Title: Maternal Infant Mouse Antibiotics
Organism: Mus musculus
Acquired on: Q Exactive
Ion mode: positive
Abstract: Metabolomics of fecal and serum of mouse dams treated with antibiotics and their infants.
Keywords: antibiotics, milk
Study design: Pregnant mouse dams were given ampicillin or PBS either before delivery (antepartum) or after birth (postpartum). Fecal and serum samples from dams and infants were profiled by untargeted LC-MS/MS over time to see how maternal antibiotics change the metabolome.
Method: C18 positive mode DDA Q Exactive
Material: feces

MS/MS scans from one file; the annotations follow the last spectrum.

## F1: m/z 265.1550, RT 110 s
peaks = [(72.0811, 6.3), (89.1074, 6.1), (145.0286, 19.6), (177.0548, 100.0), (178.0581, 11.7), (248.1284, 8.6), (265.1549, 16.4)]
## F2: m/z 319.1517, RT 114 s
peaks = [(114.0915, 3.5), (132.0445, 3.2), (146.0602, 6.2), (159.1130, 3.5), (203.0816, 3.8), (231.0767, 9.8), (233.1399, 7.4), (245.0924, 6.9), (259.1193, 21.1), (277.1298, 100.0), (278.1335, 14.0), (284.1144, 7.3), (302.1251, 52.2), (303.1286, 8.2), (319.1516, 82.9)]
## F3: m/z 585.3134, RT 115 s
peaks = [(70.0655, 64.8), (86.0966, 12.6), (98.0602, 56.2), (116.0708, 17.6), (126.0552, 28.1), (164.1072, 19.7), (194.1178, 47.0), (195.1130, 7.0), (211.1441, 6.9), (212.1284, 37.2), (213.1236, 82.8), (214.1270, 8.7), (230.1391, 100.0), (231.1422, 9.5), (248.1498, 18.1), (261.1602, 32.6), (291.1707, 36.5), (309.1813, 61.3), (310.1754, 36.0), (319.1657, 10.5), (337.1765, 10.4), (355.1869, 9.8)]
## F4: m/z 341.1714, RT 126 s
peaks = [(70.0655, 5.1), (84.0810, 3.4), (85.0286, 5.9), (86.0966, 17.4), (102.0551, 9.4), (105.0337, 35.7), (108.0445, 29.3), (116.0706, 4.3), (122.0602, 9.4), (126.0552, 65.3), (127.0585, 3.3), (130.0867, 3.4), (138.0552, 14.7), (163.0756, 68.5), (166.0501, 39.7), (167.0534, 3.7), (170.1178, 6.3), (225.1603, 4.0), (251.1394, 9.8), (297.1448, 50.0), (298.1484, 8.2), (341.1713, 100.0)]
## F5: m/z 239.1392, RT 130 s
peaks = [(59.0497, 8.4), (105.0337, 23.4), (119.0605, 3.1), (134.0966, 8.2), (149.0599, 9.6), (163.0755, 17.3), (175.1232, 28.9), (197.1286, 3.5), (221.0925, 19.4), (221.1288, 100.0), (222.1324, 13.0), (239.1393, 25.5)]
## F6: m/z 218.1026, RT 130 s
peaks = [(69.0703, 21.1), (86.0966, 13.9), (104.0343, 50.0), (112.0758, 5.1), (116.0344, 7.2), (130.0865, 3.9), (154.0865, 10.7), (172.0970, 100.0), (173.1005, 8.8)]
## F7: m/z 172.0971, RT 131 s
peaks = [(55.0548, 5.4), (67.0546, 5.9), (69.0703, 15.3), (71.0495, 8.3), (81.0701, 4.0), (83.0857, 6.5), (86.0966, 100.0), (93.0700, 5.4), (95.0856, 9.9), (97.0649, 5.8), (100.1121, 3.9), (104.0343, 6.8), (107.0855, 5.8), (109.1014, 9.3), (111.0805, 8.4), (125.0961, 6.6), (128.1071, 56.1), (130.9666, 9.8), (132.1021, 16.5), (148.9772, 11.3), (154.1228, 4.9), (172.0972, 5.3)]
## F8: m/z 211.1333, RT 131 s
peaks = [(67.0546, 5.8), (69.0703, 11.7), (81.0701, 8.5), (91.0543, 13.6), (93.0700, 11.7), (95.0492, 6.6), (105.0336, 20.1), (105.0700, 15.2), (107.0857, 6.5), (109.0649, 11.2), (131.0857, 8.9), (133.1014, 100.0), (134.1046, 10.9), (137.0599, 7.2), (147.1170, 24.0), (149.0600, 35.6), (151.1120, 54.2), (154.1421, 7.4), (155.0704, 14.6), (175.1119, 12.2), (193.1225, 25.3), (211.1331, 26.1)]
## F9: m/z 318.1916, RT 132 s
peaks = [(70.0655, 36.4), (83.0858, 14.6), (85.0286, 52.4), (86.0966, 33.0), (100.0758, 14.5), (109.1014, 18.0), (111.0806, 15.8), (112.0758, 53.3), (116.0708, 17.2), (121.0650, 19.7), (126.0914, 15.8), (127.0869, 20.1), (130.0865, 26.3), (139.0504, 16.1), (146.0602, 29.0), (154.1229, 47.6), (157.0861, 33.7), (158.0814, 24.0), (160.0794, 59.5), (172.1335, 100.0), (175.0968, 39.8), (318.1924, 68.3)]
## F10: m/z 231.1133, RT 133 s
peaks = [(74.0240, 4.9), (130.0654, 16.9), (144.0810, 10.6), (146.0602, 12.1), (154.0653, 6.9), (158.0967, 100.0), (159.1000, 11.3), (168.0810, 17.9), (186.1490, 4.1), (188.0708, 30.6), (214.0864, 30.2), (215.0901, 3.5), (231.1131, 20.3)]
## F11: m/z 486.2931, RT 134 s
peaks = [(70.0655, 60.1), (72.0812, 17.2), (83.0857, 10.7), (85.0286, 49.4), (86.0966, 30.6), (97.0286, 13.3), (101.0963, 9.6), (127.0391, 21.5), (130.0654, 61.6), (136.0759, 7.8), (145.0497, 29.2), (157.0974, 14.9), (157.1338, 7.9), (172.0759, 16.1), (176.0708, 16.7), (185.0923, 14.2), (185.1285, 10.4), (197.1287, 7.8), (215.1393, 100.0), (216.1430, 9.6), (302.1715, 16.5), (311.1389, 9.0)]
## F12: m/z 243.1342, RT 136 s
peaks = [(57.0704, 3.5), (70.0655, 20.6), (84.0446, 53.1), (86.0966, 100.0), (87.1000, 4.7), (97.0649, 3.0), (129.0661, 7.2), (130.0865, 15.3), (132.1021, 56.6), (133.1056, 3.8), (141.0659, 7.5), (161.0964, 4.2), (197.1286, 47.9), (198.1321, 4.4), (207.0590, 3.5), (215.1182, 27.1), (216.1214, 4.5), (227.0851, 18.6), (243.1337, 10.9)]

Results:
F1 (265.1550): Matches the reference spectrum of Feruloylputrescine. Formula C14H20N2O3, ion [M+H]+, structure c1(C=CC(=O)NCCCCN)ccc(O)c(OC)c1. Belongs to Phenylpropanoids and polyketides > Cinnamic acids and derivatives.
Assigned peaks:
- 72.0811 C4H10N+
- 89.1074 C4H13N2+
- 145.0286 C9H5O2+
- 177.0548 C10H9O3+ feruloyl acylium
- 248.1284 C14H18NO3+ (loss of NH3)
- 265.1549 C14H21N2O3+ (precursor)
F2 (319.1517): Ion formula probably C14H19N6O3+.
Assigned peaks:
- 146.0602 C9H8NO+
- 231.0767 C12H11N2O3+ (loss of C2H8N4)
- 233.1399 C12H17N4O+ (loss of C2H2N2O2)
- 259.1193 C13H15N4O2+ (loss of CH4N2O)
- 277.1298 C13H17N4O3+ (loss of CH2N2)
- 284.1144 C14H14N5O2+ (loss of H2O + NH3)
- 302.1251 C14H16N5O3+ (loss of NH3)
- 319.1516 C14H19N6O3+ (precursor)
F3 (585.3134): C27H45N4O10+; most likely C27H44N4O10 as [M+H]+. No structure assigned. Likely class: Carboxylic acids and derivatives.
Chance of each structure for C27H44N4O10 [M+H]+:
- CC(C)CC(NCC(=O)C(O)C(O)C(O)CO)C(=O)N1CCCC1C(=O)N1CCCC1C(=O)N1CCCC1C(=O)O (in silico) (12%)
- CCC(C)C(NCC(=O)C(O)C(O)C(O)CO)C(=O)N1CCCC1C(=O)N1CCCC1C(=O)N1CCCC1C(=O)O (in silico) (5%)
- not listed (83%)
Assigned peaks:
- 70.0655 C4H8N+
- 86.0966 C5H12N+
- 98.0602 C5H8NO+
- 116.0708 C5H10NO2+
- 126.0552 C6H8NO2+
- 164.1072 C10H14NO+
- 194.1178 C11H16NO2+
- 195.1130 C10H15N2O2+
- 211.1441 C11H19N2O2+
- 212.1284 C11H18NO3+
- 213.1236 C10H17N2O3+
- 230.1391 C11H20NO4+
- 248.1498 C11H22NO5+
- 261.1602 C15H21N2O2+
- 291.1707 C16H23N2O3+
- 309.1813 C16H25N2O4+
- 319.1657 C17H23N2O4+
- 337.1765 C17H25N2O5+
- 355.1869 C17H27N2O6+
F4 (341.1714): Ion formula probably C16H25N2O6+.
Assigned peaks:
- 70.0655 C4H8N+
- 84.0810 C5H10N+
- 85.0286 C4H5O2+
- 86.0966 C5H12N+
- 102.0551 C4H8NO2+
- 105.0337 C7H5O+
- 108.0445 C6H6NO+
- 116.0706 C5H10NO2+
- 122.0602 C7H8NO+
- 126.0552 C6H8NO2+
- 130.0867 C6H12NO2+
- 138.0552 C7H8NO2+
- 163.0756 C10H11O2+
- 166.0501 C8H8NO3+
- 170.1178 C9H16NO2+
- 225.1603 C12H21N2O2+
- 251.1394 C13H19N2O3+ (loss of C3H6O3)
- 297.1448 C14H21N2O5+ (loss of C2H4O)
- 341.1713 C16H25N2O6+ (precursor)
F5 (239.1392): The ion is C12H19N2O3+.
Chance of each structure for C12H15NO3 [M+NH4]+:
- Carbofuran, CNC(=O)Oc1cccc2c1OC(C)(C)C2 (16%)
- not listed (84%)
Assigned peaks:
- 59.0497 C3H7O+
- 105.0337 C7H5O+
- 134.0966 C9H12N+
- 149.0599 C9H9O2+ (loss of C3H10N2O)
- 163.0755 C10H11O2+ (loss of C2H8N2O)
- 175.1232 C11H15N2+ (loss of CH2O2 + H2O)
- 221.1288 C12H17N2O2+ (loss of H2O)
- 239.1393 C12H19N2O3+ (precursor)
F6 (218.1026): C9H16NO5+; most likely C9H15NO5 as [M+H]+. No structure assigned. Likely class: Carboxylic acids and derivatives.
Chance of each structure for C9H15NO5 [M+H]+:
- 2-[(2-carboxyacetyl)amino]-3-methylpentanoic acid, CCC(C)C(NC(=O)CC(=O)O)C(=O)O (in silico) (19%)
- not listed (81%)
Assigned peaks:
- 69.0703 C5H9+
- 86.0966 C5H12N+
- 104.0343 C3H6NO3+
- 112.0758 C6H10NO+
- 116.0344 C4H6NO3+
- 154.0865 C8H12NO2+ (loss of CH2O2 + H2O)
- 172.0970 C8H14NO3+ (loss of CH2O2)
F7 (172.0971): The ion is C8H14NO3+. Possibly formed in the source.
Assigned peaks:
- 55.0548 C4H7+
- 67.0546 C5H7+
- 69.0703 C5H9+
- 71.0495 C4H7O+
- 83.0857 C6H11+ (loss of C2H3NO3)
- 86.0966 C5H12N+ (loss of C3H2O3)
- 93.0700 C7H9+ (loss of CH5NO3)
- 95.0856 C7H11+ (loss of CH3NO3)
- 97.0649 C6H9O+ (loss of C2H5NO2)
- 104.0343 C3H6NO3+ (loss of C5H8)
- 111.0805 C7H11O+ (loss of CH3NO2)
- 128.1071 C7H14NO+ (loss of CO2)
- 172.0972 C8H14NO3+ (precursor)
F8 (211.1333): [M+H]+, C12H18O3, CCC=CCC1C(=O)CCC1CC(=O)O, Jasmonic acid [level 2]. Compound class: Lipids and lipid-like molecules > Fatty Acyls.
Assigned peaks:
- 67.0546 C5H7+
- 69.0703 C5H9+
- 81.0701 C6H9+
- 91.0543 C7H7+
- 93.0700 C7H9+
- 95.0492 C6H7O+
- 105.0700 C8H9+
- 107.0857 C8H11+
- 109.0649 C7H9O+
- 131.0857 C10H11+ (loss of C2H8O3)
- 133.1014 C10H13+ (loss of C2H6O3)
- 137.0599 C8H9O2+ (loss of C4H10O)
- 147.1170 C11H15+ (loss of CH2O2 + H2O)
- 151.1120 C10H15O+ (loss of C2H4O2)
- 155.0704 C8H11O3+ (loss of C4H8)
- 175.1119 C12H15O+ (loss of 2 H2O)
- 193.1225 C12H17O2+ (loss of H2O)
- 211.1331 C12H19O3+ (precursor)
F9 (318.1916): Level 3: CAR 8:1;O2 | C15H27NO6 | [M+H]+.
Assigned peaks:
- 70.0655 C4H8N+
- 83.0858 C6H11+
- 85.0286 C4H5O2+
- 86.0966 C5H12N+
- 100.0758 C5H10NO+
- 109.1014 C8H13+
- 111.0806 C7H11O+
- 112.0758 C6H10NO+
- 116.0708 C5H10NO2+
- 121.0650 C8H9O+
- 126.0914 C7H12NO+
- 130.0865 C6H12NO2+
- 146.0602 C9H8NO+
- 154.1229 C9H16NO+
- 157.0861 C8H13O3+
- 158.0814 C7H12NO3+
- 172.1335 C9H18NO2+
- 175.0968 C8H15O4+
- 318.1924 C15H28NO6+ (precursor)
F10 (231.1133): C13H14N2O2, seen as [M+H]+. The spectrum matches Tetrahydroharman-3-carboxylic acid, CC1NC(C(=O)O)Cc2c1[nH]c1ccccc21 (MSI level 2). (Harmala alkaloids).
Assigned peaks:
- 74.0240 C2H4NO2+
- 130.0654 C9H8N+ indolylmethyl (quinolinium)
- 144.0810 C10H10N+ (loss of C3H5NO2)
- 146.0602 C9H8NO+ (loss of C4H7NO)
- 154.0653 C11H8N+ (loss of C2H7NO2)
- 158.0967 C11H12N+ (loss of C2H3NO2)
- 168.0810 C12H10N+ (loss of CH5NO2)
- 188.0708 C11H10NO2+ (loss of C2H5N)
- 214.0864 C13H12NO2+ (loss of NH3)
- 231.1131 C13H15N2O2+ (precursor)
F11 (486.2931): C22H40N5O7+; most likely C22H39N5O7 as [M+H]+. No structure assigned. Likely class: Polypeptides.
Assigned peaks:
- 70.0655 C4H8N+
- 72.0812 C4H10N+
- 83.0857 C6H11+
- 85.0286 C4H5O2+
- 86.0966 C5H12N+
- 97.0286 C5H5O2+
- 101.0963 C6H13O+
- 127.0391 C6H7O3+
- 130.0654 C9H8N+
- 136.0759 C8H10NO+
- 145.0497 C6H9O4+
- 157.0974 C7H13N2O2+
- 157.1338 C8H17N2O+
- 172.0759 C11H10NO+
- 176.0708 C10H10NO2+
- 185.0923 C8H13N2O3+
- 185.1285 C9H17N2O2+
- 197.1287 C10H17N2O2+
- 215.1393 C10H19N2O3+
- 302.1715 C13H24N3O5+
F12 (243.1342): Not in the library, but it fragments like Pyroglutamylvaline (CC(C)C(NC(=O)C1CCC(=O)N1)C(=O)O) offset by +14.0157 = +CH2. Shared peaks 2, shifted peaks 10. That gives C11H18N2O4 ([M+H]+). The formula is firmer than the structure.
Assigned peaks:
- 70.0655 C4H8N+
- 84.0446 C4H6NO+
- 86.0966 C5H12N+
- 129.0661 C5H9N2O2+
- 130.0865 C6H12NO2+
- 132.1021 C6H14NO2+
- 197.1286 C10H17N2O2+ (loss of CH2O2)
- 243.1337 C11H19N2O4+ (precursor)
